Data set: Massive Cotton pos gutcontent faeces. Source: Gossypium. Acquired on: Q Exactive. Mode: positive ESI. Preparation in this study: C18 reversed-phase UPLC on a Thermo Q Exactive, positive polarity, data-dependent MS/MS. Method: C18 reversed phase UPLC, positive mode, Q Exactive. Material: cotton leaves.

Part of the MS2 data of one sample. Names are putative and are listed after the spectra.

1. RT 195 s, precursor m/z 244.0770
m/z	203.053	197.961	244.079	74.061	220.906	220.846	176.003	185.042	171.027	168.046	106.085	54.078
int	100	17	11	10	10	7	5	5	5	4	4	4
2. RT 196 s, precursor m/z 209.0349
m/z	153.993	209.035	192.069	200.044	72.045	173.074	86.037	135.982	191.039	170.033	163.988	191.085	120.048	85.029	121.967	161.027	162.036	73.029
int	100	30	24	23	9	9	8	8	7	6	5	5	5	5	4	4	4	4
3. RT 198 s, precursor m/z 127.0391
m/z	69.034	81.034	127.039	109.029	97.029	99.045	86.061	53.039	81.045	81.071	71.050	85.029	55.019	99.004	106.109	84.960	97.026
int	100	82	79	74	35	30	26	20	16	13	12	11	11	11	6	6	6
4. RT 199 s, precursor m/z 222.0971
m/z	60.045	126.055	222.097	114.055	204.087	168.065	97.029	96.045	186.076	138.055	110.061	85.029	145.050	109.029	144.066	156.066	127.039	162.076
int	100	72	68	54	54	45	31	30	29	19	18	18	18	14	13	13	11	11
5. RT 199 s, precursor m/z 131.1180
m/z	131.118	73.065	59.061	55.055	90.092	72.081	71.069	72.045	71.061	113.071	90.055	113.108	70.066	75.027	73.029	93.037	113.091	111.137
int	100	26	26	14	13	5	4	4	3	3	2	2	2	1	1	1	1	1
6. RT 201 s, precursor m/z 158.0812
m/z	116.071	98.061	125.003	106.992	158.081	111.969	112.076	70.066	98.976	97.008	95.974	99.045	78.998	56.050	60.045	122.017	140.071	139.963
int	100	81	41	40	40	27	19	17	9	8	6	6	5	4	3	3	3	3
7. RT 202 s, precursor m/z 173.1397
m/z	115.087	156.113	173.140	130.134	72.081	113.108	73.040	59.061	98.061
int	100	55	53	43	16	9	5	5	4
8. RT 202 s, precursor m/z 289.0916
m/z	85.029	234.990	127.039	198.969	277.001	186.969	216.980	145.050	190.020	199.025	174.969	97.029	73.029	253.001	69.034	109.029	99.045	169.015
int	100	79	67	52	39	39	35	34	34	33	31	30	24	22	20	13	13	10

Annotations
1 (244.0770): No annotation.
2 (209.0349): No annotation.
3 (127.0391): Composition C6H7O3+; not identified further. May be an in-source fragment.
Peak assignments: 53.039: C4H5+ (loss of C2H2O3); 55.019: C3H3O+ (loss of C3H4O2); 69.034: C4H5O+ (loss of C2H2O2); 71.050: C4H7O+ (loss of C2O2); 81.034: C5H5O+ (loss of CH2O2); 85.029: C4H5O2+ (loss of C2H2O); 97.029: C5H5O2+ (loss of CH2O); 99.045: C5H7O2+ (loss of CO); 109.029: C6H5O2+ (loss of H2O); 127.039: precursor
4 (222.0971): Composition C8H16NO6+; not identified further. Likely class: Organooxygen compounds.
Peak assignments: 60.045: C2H6NO+; 85.029: C4H5O2+; 96.045: C5H6NO+; 97.029: C5H5O2+; 109.029: C6H5O2+; 110.061: C6H8NO+; 114.055: C5H8NO2+; 126.055: C6H8NO2+ (loss of C2H8O4); 127.039: C6H7O3+ (loss of C2H9NO3); 138.055: C7H8NO2+ (loss of CH8O4); 144.066: C6H10NO3+ (loss of C2H6O3); 145.050: C6H9O4+ (loss of C2H7NO2); 156.066: C7H10NO3+ (loss of CH6O3); 162.076: C6H12NO4+ (loss of C2H4O2); 168.065: C8H10NO3+ (loss of 3 H2O); 186.076: C8H12NO4+ (loss of 2 H2O); 204.087: C8H14NO5+ (loss of H2O); 222.097: precursor
5 (131.1180): Composition C6H15N2O+; not identified further.
Peak assignments: 55.055: C4H7+ (loss of C2H8N2O); 59.061: C2H7N2+ (loss of C4H8O); 70.066: C4H8N+ (loss of C2H7NO); 71.061: C3H7N2+ (loss of C3H8O); 72.045: C3H6NO+ (loss of C3H9N); 72.081: C4H10N+ (loss of C2H5NO); 73.065: C4H9O+ (loss of C2H6N2); 90.092: C4H12NO+ (loss of C2H3N); 113.108: C6H13N2+ (loss of H2O); 131.118: precursor
6 (158.0812): Composition C7H12NO3+; not identified further.
Peak assignments: 56.050: C3H6N+; 70.066: C4H8N+ (loss of C3H4O3); 98.061: C5H8NO+ (loss of C2H4O2); 99.045: C5H7O2+ (loss of C2H5NO); 112.076: C6H10NO+ (loss of CH2O2); 116.071: C5H10NO2+ (loss of C2H2O); 158.081: precursor
7 (173.1397): Ion C7H17N4O+, likely [M+H]+ of C7H16N4O; structure open.
Peak assignments: 59.061: C2H7N2+; 72.081: C4H10N+; 73.040: C2H5N2O+; 98.061: C5H8NO+ (loss of C2H9N3); 113.108: C6H13N2+ (loss of CH4N2O); 115.087: C5H11N2O+ (loss of C2H6N2); 130.134: C6H16N3+ (loss of HNCO); 156.113: C7H14N3O+ (loss of NH3); 173.140: precursor
8 (289.0916): Composition C12H17O8+; not identified further.
Peak assignments: 69.034: C4H5O+; 73.029: C3H5O2+; 85.029: C4H5O2+; 97.029: C5H5O2+; 99.045: C5H7O2+; 109.029: C6H5O2+; 127.039: C6H7O3+; 145.050: C6H9O4+; 169.015: C7H5O5+; 199.025: C8H7O6+ (loss of C4H10O2)
